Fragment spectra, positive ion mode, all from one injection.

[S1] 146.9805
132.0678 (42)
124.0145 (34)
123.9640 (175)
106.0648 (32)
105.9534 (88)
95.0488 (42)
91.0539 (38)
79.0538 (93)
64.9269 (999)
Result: Not annotated. Eluted at 11.0 min.

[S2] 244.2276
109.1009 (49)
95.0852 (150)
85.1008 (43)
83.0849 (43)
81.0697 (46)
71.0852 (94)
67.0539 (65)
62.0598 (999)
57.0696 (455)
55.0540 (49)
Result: N-lauroylethanolamine, C14H29NO2, [M+H]+, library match (level 2). SMILES CCCCCCCCCCCC(=O)NCCO Chain isomers are possible. Eluted at 10.8 min.
Peak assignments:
55.0540 C4H7+ (C10H23NO2 lost)
57.0696 C4H9+ (C10H21NO2 lost)
62.0598 C2H8NO+ (C12H22O lost)
67.0539 C5H7+ (C9H23NO2 lost)
71.0852 C5H11+ (C9H19NO2 lost)
81.0697 C6H9+ (C8H21NO2 lost)
95.0852 C7H11+ (C7H19NO2 lost)
109.1009 C8H13+ (C6H17NO2 lost)

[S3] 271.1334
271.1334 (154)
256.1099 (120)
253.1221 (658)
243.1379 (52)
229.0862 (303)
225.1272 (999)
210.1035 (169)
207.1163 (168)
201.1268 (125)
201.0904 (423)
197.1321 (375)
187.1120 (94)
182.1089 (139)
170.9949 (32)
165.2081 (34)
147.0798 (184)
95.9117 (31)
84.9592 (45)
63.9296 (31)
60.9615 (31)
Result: The ion is C17H19O3+. Confidence 0.99. Eluted at 10.4 min.
Peak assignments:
147.0798 C10H11O+ (C7H8O2 lost)
182.1089 C14H14+•
187.1120 C13H15O+ (C4H4O2 lost)
197.1321 C15H17+ (C2H2O3 lost)
201.0904 C13H13O2+ (C4H6O lost)
201.1268 C14H17O+ (C3H2O2 lost)
207.1163 C16H15+ (CH2O2 + H2O lost)
210.1035 C15H14O+•
225.1272 C16H17O+ (CH2O2 lost)
229.0862 C14H13O3+ (C3H6 lost)
243.1379 C16H19O2+ (CO lost)
253.1221 C17H17O2+ (H2O lost)
271.1334 C17H19O3+ precursor

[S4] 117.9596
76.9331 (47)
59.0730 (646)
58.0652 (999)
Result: No confident match or formula. Eluted at 10.5 min.

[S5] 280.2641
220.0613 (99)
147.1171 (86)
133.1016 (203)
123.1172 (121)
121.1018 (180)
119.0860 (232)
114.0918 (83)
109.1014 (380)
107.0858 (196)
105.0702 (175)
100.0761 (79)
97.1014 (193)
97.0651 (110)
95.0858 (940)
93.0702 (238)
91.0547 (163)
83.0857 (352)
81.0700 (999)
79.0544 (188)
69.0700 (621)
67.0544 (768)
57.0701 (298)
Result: The ion is C18H34NO+. Confidence 1.00. Eluted at 11.1 min.
Peak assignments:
57.0701 C4H9+
67.0544 C5H7+
69.0700 C5H9+
79.0544 C6H7+
81.0700 C6H9+ (C12H25NO lost)
83.0857 C6H11+ (C12H23NO lost)
91.0547 C7H7+ (C11H27NO lost)
93.0702 C7H9+ (C11H25NO lost)
95.0858 C7H11+ (C11H23NO lost)
97.0651 C6H9O+ (C12H25N lost)
97.1014 C7H13+ (C11H21NO lost)
100.0761 C5H10NO+ (C13H24 lost)
105.0702 C8H9+ (C10H25NO lost)
107.0858 C8H11+ (C10H23NO lost)
109.1014 C8H13+ (C10H21NO lost)
114.0918 C6H12NO+ (C12H22 lost)
119.0860 C9H11+ (C9H23NO lost)
121.1018 C9H13+ (C9H21NO lost)
123.1172 C9H15+ (C9H19NO lost)
133.1016 C10H13+ (C8H21NO lost)
147.1171 C11H15+ (C7H19NO lost)

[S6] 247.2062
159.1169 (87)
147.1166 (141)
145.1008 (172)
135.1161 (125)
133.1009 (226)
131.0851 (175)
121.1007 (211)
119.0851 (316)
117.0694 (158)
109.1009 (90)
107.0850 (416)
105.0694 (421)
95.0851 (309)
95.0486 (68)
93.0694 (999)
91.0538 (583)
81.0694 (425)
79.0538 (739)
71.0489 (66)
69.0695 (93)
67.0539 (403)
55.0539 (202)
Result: The ion is C17H27O+. Confidence 0.99. Eluted at 11.2 min.
Peak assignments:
55.0539 C4H7+ (C13H20O lost)
67.0539 C5H7+ (C12H20O lost)
69.0695 C5H9+ (C12H18O lost)
71.0489 C4H7O+ (C13H20 lost)
79.0538 C6H7+ (C11H20O lost)
81.0694 C6H9+ (C11H18O lost)
91.0538 C7H7+ (C10H20O lost)
93.0694 C7H9+ (C10H18O lost)
95.0486 C6H7O+ (C11H20 lost)
95.0851 C7H11+ (C10H16O lost)
105.0694 C8H9+ (C9H18O lost)
107.0850 C8H11+ (C9H16O lost)
109.1009 C8H13+ (C9H14O lost)
117.0694 C9H9+ (C8H18O lost)
119.0851 C9H11+ (C8H16O lost)
121.1007 C9H13+ (C8H14O lost)
131.0851 C10H11+ (C7H16O lost)
133.1009 C10H13+ (C7H14O lost)
135.1161 C10H15+ (C7H12O lost)
145.1008 C11H13+ (C6H14O lost)
147.1166 C11H15+ (C6H12O lost)
159.1169 C12H15+ (C5H12O lost)

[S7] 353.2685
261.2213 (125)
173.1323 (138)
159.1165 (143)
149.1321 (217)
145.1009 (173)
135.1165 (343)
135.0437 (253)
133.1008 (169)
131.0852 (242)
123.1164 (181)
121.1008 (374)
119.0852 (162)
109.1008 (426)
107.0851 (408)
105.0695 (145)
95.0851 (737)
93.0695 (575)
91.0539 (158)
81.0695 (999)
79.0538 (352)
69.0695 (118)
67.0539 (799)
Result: [M+H]+ of MG 18:3, C21H36O4. Confidence 0.92. Eluted at 10.6 min.
Peak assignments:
67.0539 C5H7+
69.0695 C5H9+
79.0538 C6H7+
81.0695 C6H9+
91.0539 C7H7+
93.0695 C7H9+
95.0851 C7H11+
105.0695 C8H9+
107.0851 C8H11+
109.1008 C8H13+
119.0852 C9H11+
121.1008 C9H13+
123.1164 C9H15+
131.0852 C10H11+
133.1008 C10H13+
135.0437 C8H7O2+
135.1165 C10H15+
145.1009 C11H13+
149.1321 C11H17+
159.1165 C12H15+ (C9H22O4 lost)
173.1323 C13H17+ (C8H20O4 lost)
261.2213 C18H29O+ (C3H8O3 lost)

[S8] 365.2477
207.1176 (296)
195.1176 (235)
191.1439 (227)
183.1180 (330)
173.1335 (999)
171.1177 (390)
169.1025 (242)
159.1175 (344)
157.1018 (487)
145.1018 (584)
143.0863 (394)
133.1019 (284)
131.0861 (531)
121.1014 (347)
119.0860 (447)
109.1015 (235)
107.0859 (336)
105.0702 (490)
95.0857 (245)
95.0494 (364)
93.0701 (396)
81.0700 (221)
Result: Level 3: related to the [M+H]+ ion of Fluoxymesterone, CC1(O)CCC2C3CCC4=CC(=O)CCC4(C)C3(F)C(O)CC21C, with +C2H4 (+28.0313 Da). So [M+H]+ of C22H33FO3. The formula is firmer than the structure. Eluted at 10.8 min.
Peak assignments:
81.0700 C6H9+
95.0857 C7H11+
109.1015 C8H13+
133.1019 C7H14FO+
143.0863 C8H12FO+
145.1018 C8H14FO+
157.1018 C9H14FO+
159.1175 C9H16FO+
169.1025 C10H14FO+ (C12H20O2 lost)
171.1177 C10H16FO+ (C12H18O2 lost)
173.1335 C10H18FO+ (C12H16O2 lost)
183.1180 C11H16FO+ (C11H18O2 lost)
191.1439 C10H20FO2+ (C12H14O lost)
195.1176 C12H16FO+ (C10H18O2 lost)

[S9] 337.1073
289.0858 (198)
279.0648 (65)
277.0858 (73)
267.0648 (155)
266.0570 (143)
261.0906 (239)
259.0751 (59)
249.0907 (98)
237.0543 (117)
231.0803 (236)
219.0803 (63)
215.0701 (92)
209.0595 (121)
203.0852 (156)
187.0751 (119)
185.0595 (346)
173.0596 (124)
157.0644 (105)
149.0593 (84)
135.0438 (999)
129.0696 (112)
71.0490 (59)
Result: Putatively Sesamin (C20H18O6, [M+H-H2O]+): C12COC(c3ccc4c(c3)OCO4)C1COC2c1ccc2c(c1)OCO2. Eluted at 10.2 min.
Peak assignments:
71.0490 C4H7O+
129.0696 C10H9+
135.0438 C8H7O2+
149.0593 C9H9O2+ (C11H8O3 lost)
157.0644 C11H9O+ (C9H8O4 lost)
173.0596 C11H9O2+ (C9H8O3 lost)
185.0595 C12H9O2+ (C8H8O3 lost)
187.0751 C12H11O2+ (C8H6O3 lost)
203.0852 C16H11+ (C4H6O5 lost)
209.0595 C14H9O2+ (C6H8O3 lost)
215.0701 C13H11O3+ (C7H6O2 lost)
219.0803 C16H11O+ (C4H6O4 lost)
231.0803 C17H11O+ (C3H6O4 lost)
237.0543 C15H9O3+ (C5H8O2 lost)
249.0907 C17H13O2+ (C3H4O3 lost)
259.0751 C18H11O2+ (C2H6O3 lost)
261.0906 C18H13O2+ (C2H4O3 lost)
266.0570 C16H10O4+•
267.0648 C16H11O4+ (C4H6O lost)
277.0858 C18H13O3+ (C2H4O2 lost)
279.0648 C17H11O4+ (C3H6O lost)
289.0858 C19H13O3+ (CH4O2 lost)

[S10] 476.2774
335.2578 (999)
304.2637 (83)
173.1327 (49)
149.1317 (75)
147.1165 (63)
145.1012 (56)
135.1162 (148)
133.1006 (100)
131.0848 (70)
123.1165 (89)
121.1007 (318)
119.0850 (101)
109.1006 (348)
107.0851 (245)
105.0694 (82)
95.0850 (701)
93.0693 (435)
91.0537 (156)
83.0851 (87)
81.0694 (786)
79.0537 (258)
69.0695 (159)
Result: Lipid: LPE 18:3 (C23H42NO7P, [M+H]+). Eluted at 10.7 min.
Peak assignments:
69.0695 C5H9+
79.0537 C6H7+
81.0694 C6H9+
83.0851 C6H11+
91.0537 C7H7+
93.0693 C7H9+
95.0850 C7H11+
105.0694 C8H9+
107.0851 C8H11+
109.1006 C8H13+
119.0850 C9H11+
121.1007 C9H13+
123.1165 C9H15+
131.0848 C10H11+
133.1006 C10H13+
135.1162 C10H15+
145.1012 C11H13+
147.1165 C11H15+
149.1317 C11H17+
173.1327 C13H17+
304.2637 C20H34NO+ (C3H9O6P lost)
335.2578 C21H35O3+ (C2H8NO4P lost)

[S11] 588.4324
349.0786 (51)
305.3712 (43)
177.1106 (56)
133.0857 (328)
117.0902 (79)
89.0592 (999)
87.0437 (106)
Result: C28H62NO11+; most likely C28H58O11 as [M+NH4]+. No structure assigned. Confidence 0.96. Eluted at 10.5 min.
Ranked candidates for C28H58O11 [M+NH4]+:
CCCCCCCCOCCOCCOCCOCCOCCOCCOCCOCCOCCOCCO 35%
CCCCC(CC)COCCOCCOCCOCCOCCOCCOCCOCCOCCOCCO 7%
something else 58%
Peak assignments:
87.0437 C4H7O2+
89.0592 C4H9O2+
117.0902 C6H13O2+
133.0857 C6H13O3+
177.1106 C8H17O4+

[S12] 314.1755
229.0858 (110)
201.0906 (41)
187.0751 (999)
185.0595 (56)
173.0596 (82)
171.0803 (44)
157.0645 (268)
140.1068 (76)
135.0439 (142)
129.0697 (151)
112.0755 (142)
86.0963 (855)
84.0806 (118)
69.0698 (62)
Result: The ion is C19H24NO3+. Confidence 0.95. Eluted at 10.5 min.
Peak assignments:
69.0698 C5H9+
84.0806 C5H10N+
86.0963 C5H12N+
112.0755 C6H10NO+
129.0697 C10H9+ (C9H15NO3 lost)
135.0439 C8H7O2+ (C11H17NO lost)
140.1068 C8H14NO+ (C11H10O2 lost)
157.0645 C11H9O+ (C8H15NO2 lost)
171.0803 C12H11O+ (C7H13NO2 lost)
173.0596 C11H9O2+ (C8H15NO lost)
185.0595 C12H9O2+ (C7H15NO lost)
187.0751 C12H11O2+ (C7H13NO lost)
201.0906 C13H13O2+ (C6H11NO lost)
229.0858 C14H13O3+ (C5H11N lost)

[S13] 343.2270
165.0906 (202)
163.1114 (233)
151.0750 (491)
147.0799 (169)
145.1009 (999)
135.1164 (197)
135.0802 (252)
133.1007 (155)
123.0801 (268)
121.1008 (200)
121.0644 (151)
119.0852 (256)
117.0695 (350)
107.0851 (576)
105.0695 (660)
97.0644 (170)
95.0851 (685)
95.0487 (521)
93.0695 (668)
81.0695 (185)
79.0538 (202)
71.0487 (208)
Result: The ion is C22H31O3+. Confidence 1.00. Eluted at 10.9 min.
Peak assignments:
71.0487 C4H7O+
79.0538 C6H7+
81.0695 C6H9+
93.0695 C7H9+
95.0487 C6H7O+
95.0851 C7H11+
97.0644 C6H9O+
105.0695 C8H9+
107.0851 C8H11+
117.0695 C9H9+
119.0852 C9H11+
121.0644 C8H9O+
121.1008 C9H13+
123.0801 C8H11O+
133.1007 C10H13+
135.0802 C9H11O+
135.1164 C10H15+
145.1009 C11H13+ (C11H18O3 lost)
147.0799 C10H11O+ (C12H20O2 lost)
151.0750 C9H11O2+ (C13H20O lost)
163.1114 C11H15O+ (C11H16O2 lost)
165.0906 C10H13O2+ (C12H18O lost)

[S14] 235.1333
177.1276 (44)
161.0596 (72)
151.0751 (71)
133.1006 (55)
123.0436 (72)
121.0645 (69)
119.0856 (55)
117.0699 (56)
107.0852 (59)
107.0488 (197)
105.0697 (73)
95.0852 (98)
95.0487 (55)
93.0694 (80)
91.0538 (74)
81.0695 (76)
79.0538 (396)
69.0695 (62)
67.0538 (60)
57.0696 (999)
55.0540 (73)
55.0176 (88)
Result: C14H19O3+; most likely C14H18O3 as [M+H]+. No structure assigned. Confidence 0.82. Eluted at 10.2 min.
Peak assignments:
55.0176 C3H3O+ (C11H16O2 lost)
55.0540 C4H7+ (C10H12O3 lost)
57.0696 C4H9+ (C10H10O3 lost)
67.0538 C5H7+ (C9H12O3 lost)
69.0695 C5H9+ (C9H10O3 lost)
79.0538 C6H7+ (C8H12O3 lost)
81.0695 C6H9+ (C8H10O3 lost)
91.0538 C7H7+ (C7H12O3 lost)
93.0694 C7H9+ (C7H10O3 lost)
95.0487 C6H7O+ (C8H12O2 lost)
95.0852 C7H11+ (C7H8O3 lost)
105.0697 C8H9+ (C6H10O3 lost)
107.0488 C7H7O+ (C7H12O2 lost)
107.0852 C8H11+ (C6H8O3 lost)
117.0699 C9H9+ (C5H10O3 lost)
119.0856 C9H11+ (C5H8O3 lost)
121.0645 C8H9O+ (C6H10O2 lost)
123.0436 C7H7O2+ (C7H12O lost)
133.1006 C10H13+ (C4H6O3 lost)
151.0751 C9H11O2+ (C5H8O lost)
161.0596 C10H9O2+ (C4H10O lost)
177.1276 C12H17O+ (C2H2O2 lost)

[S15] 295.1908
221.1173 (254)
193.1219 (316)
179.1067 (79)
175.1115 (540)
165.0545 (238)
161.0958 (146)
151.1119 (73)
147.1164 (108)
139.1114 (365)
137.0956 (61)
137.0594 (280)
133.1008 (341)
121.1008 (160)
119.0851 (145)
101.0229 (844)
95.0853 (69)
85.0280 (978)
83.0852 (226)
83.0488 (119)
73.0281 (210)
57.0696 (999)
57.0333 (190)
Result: The ion is C17H27O4+. Confidence 1.00. Eluted at 10.2 min.
Peak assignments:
57.0333 C3H5O+
57.0696 C4H9+
73.0281 C3H5O2+
83.0488 C5H7O+
83.0852 C6H11+
85.0280 C4H5O2+
95.0853 C7H11+
101.0229 C4H5O3+ (C13H22O lost)
119.0851 C9H11+ (C8H16O4 lost)
121.1008 C9H13+ (C8H14O4 lost)
133.1008 C10H13+ (C7H14O4 lost)
137.0594 C8H9O2+ (C9H18O2 lost)
137.0956 C9H13O+ (C8H14O3 lost)
139.1114 C9H15O+ (C8H12O3 lost)
147.1164 C11H15+ (C6H12O4 lost)
151.1119 C10H15O+ (C7H12O3 lost)
161.0958 C11H13O+ (C6H14O3 lost)
165.0545 C9H9O3+ (C8H18O lost)
175.1115 C12H15O+ (C5H12O3 lost)
179.1067 C11H15O2+ (C6H12O2 lost)
193.1219 C12H17O2+ (C5H10O2 lost)
221.1173 C13H17O3+ (C4H10O lost)

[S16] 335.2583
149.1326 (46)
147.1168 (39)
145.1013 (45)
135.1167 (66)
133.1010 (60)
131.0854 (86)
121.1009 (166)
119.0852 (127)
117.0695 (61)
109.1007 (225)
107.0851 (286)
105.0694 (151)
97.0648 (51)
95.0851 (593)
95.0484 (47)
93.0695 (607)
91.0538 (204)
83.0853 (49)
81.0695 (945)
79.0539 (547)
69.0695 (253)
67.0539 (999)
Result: The ion is C21H35O3+. Confidence 1.00. Eluted at 10.7 min.
Peak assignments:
67.0539 C5H7+
69.0695 C5H9+
79.0539 C6H7+
81.0695 C6H9+
83.0853 C6H11+
91.0538 C7H7+
93.0695 C7H9+
95.0484 C6H7O+
95.0851 C7H11+
97.0648 C6H9O+
105.0694 C8H9+
107.0851 C8H11+
109.1007 C8H13+
117.0695 C9H9+
119.0852 C9H11+
121.1009 C9H13+
131.0854 C10H11+
133.1010 C10H13+
135.1167 C10H15+
145.1013 C11H13+ (C10H22O3 lost)
149.1326 C11H17+ (C10H18O3 lost)

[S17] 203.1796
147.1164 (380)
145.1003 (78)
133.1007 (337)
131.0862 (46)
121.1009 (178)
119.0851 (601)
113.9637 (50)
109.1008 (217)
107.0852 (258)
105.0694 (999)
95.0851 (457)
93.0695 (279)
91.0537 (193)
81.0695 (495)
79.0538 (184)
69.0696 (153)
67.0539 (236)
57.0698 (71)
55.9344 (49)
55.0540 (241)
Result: The ion is C15H23+. Confidence 1.00. Eluted at 10.1 min.
Peak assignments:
55.0540 C4H7+ (C11H16 lost)
57.0698 C4H9+ (C11H14 lost)
67.0539 C5H7+ (C10H16 lost)
69.0696 C5H9+ (C10H14 lost)
79.0538 C6H7+ (C9H16 lost)
81.0695 C6H9+ (C9H14 lost)
91.0537 C7H7+ (C8H16 lost)
93.0695 C7H9+ (C8H14 lost)
95.0851 C7H11+ (C8H12 lost)
105.0694 C8H9+ (C7H14 lost)
107.0852 C8H11+ (C7H12 lost)
109.1008 C8H13+ (C7H10 lost)
119.0851 C9H11+ (C6H12 lost)
121.1009 C9H13+ (C6H10 lost)
133.1007 C10H13+ (C5H10 lost)
145.1003 C11H13+ (C4H10 lost)
147.1164 C11H15+ (C4H8 lost)

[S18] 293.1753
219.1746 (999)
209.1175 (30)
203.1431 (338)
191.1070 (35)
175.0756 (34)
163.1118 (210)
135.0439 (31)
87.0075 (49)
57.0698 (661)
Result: C17H25O4+; most likely C17H24O4 as [M+H]+. No structure assigned. Confidence 0.99. Eluted at 11.2 min.
Ranked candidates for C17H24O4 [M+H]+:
3-(3,5-ditert-butyl-4-hydroxyphenyl)-2-oxopropanoic acid, CC(C)(C)c1cc(CC(=O)C(=O)O)cc(C(C)(C)C)c1O 48%
something else 52%
Peak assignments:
57.0698 C4H9+
87.0075 C3H3O3+
163.1118 C11H15O+ (C6H10O3 lost)
203.1431 C14H19O+ (C3H6O3 lost)
219.1746 C15H23O+ (C2H2O3 lost)

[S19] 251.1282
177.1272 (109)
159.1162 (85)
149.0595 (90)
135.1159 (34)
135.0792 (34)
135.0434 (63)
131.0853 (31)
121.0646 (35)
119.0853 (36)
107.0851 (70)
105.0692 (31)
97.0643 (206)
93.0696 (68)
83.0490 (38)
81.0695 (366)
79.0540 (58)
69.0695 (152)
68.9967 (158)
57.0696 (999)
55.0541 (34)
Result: C14H19O4+; most likely C14H18O4 as [M+H]+. No structure assigned. Confidence 0.99. Eluted at 10.4 min.
Ranked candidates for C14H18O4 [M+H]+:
3,6-ditert-butylfuro[3,2-b]furan-2,5-dione, CC(C)(C)C1=C2OC(=O)C(C(C)(C)C)=C2OC1=O 10%
1,4-ditert-butylfuro[3,4-c]furan-3,6-dione, CC(C)(C)C1=C2C(=O)OC(C(C)(C)C)=C2C(=O)O1 7%
C=CC1(C)COC(=O)C12OC(C(C)CC)=CC2=O 6%
something else 77%
Peak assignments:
57.0696 C4H9+ (C10H10O4 lost)
68.9967 C3HO2+ (C11H18O2 lost)
69.0695 C5H9+ (C9H10O4 lost)
79.0540 C6H7+ (C8H12O4 lost)
81.0695 C6H9+ (C8H10O4 lost)
93.0696 C7H9+ (C7H10O4 lost)
97.0643 C6H9O+ (C8H10O3 lost)
107.0851 C8H11+ (C6H8O4 lost)
135.0434 C8H7O2+ (C6H12O2 lost)
149.0595 C9H9O2+ (C5H10O2 lost)
159.1162 C12H15+ (C2H4O4 lost)
177.1272 C12H17O+ (C2H2O3 lost)

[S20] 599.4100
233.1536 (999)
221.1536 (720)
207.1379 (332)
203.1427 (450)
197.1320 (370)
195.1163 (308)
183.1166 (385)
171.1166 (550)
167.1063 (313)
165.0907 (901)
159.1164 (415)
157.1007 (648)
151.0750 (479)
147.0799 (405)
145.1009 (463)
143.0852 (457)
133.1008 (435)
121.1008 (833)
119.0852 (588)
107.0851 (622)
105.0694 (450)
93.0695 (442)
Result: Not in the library, but it fragments like Antheraxanthin (CC(C=CC=C(C)C=CC1=C(C)CC(O)CC1(C)C)=CC=CC=C(C)C=CC=C(C)C=CC12OC1(C)CC(O)CC2(C)C) offset by +13.9793 = +O -H2. Likely C40H54O4, observed as [M+H]+. The link is tentative. Eluted at 10.4 min.
Peak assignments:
93.0695 C7H9+
105.0694 C8H9+
107.0851 C8H11+
119.0852 C9H11+
121.1008 C9H13+
133.1008 C10H13+
143.0852 C11H11+
145.1009 C11H13+
147.0799 C10H11O+
157.1007 C12H13+
159.1164 C12H15+
165.0907 C10H13O2+
171.1166 C13H15+
183.1166 C14H15+
195.1163 C15H15+
197.1320 C15H17+
203.1427 C14H19O+
221.1536 C14H21O2+

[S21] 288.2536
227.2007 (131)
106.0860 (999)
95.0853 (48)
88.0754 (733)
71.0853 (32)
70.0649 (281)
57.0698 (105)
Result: [M+H]+ of Lauryl diethanolamide (C16H33NO3); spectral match. CCCCCCCCCCCC(=O)N(CCO)CCO The spectrum does not place double bonds or branches. Eluted at 10.6 min.
Peak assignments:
57.0698 C4H9+
70.0649 C4H8N+
71.0853 C5H11+
88.0754 C4H10NO+
95.0853 C7H11+ (C9H23NO3 lost)
106.0860 C4H12NO2+ (C12H22O lost)
227.2007 C14H27O2+ (C2H7NO lost)

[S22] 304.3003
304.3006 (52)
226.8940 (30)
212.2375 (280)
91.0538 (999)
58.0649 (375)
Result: Benzododecinium, CCCCCCCCCCCC[N+](C)(C)Cc1ccccc1 or a close isomer (C21H38N, [M]+). Confidence 0.97. Eluted at 10.9 min.
Ranked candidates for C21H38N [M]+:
Benzododecinium, CCCCCCCCCCCC[N+](C)(C)Cc1ccccc1 97%
something else 3%
Peak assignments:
58.0649 C3H8N+
91.0538 C7H7+
212.2375 C14H30N+ (C7H8 lost)
304.3006 C21H38N+ precursor

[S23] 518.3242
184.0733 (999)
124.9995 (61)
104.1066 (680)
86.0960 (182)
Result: Level 3: LPC 18:3 | C26H48NO7P | [M+H]+. Eluted at 11.0 min.
Peak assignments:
86.0960 C5H12N+
104.1066 C5H14NO+
124.9995 C2H6O4P+
184.0733 C5H15NO4P+

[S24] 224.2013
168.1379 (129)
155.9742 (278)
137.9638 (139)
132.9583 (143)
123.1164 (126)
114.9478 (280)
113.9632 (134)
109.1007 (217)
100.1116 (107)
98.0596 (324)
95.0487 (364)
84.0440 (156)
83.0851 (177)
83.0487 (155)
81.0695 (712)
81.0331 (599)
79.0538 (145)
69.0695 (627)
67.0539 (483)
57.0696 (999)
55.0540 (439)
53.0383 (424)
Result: C14H25NO, [M+H]+: Pellitorine or an isomer (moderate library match). N(CC(C)C)C(=O)C=CC=CCCCCC. Eluted at 11.2 min.
Peak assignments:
53.0383 C4H5+ (C10H21NO lost)
55.0540 C4H7+ (C10H19NO lost)
57.0696 C4H9+ (C10H17NO lost)
67.0539 C5H7+ (C9H19NO lost)
69.0695 C5H9+ (C9H17NO lost)
79.0538 C6H7+ (C8H19NO lost)
81.0331 C5H5O+ (C9H21N lost)
81.0695 C6H9+ (C8H17NO lost)
83.0487 C5H7O+ (C9H19N lost)
83.0851 C6H11+ (C8H15NO lost)
84.0440 C4H6NO+ (C10H20 lost)
95.0487 C6H7O+ (C8H19N lost)
98.0596 C5H8NO+ (C9H18 lost)
109.1007 C8H13+ (C6H13NO lost)
123.1164 C9H15+ (C5H11NO lost)
168.1379 C10H18NO+ (C4H8 lost)

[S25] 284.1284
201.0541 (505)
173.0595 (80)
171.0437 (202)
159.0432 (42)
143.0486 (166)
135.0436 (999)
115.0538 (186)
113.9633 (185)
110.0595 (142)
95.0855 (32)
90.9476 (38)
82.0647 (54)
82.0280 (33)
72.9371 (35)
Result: Level 3: related to the [M+H]+ ion of Piperine, O=C(C=CC=Cc1ccc2c(c1)OCO2)N1CCCCC1, with -H2 (-2.0157 Da). Formula C17H17NO3, [M+H]+. Most simply two fewer hydrogens (one more ring or double bond), position undetermined. The link is tentative. Eluted at 10.1 min.
Peak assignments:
82.0647 C5H8N+
110.0595 C6H8NO+ (C11H10O2 lost)
115.0538 C9H7+ (C8H11NO3 lost)
135.0436 C8H7O2+ (C9H11NO lost)
143.0486 C10H7O+ (C7H11NO2 lost)
159.0432 C10H7O2+ (C7H11NO lost)
171.0437 C11H7O2+ (C6H11NO lost)
173.0595 C11H9O2+ (C6H9NO lost)
201.0541 C12H9O3+ (C5H9N lost)

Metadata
Organism: Piper fimbriulatum
Run details: method: Orbitrap ID-X, LC-MS/MS
Study: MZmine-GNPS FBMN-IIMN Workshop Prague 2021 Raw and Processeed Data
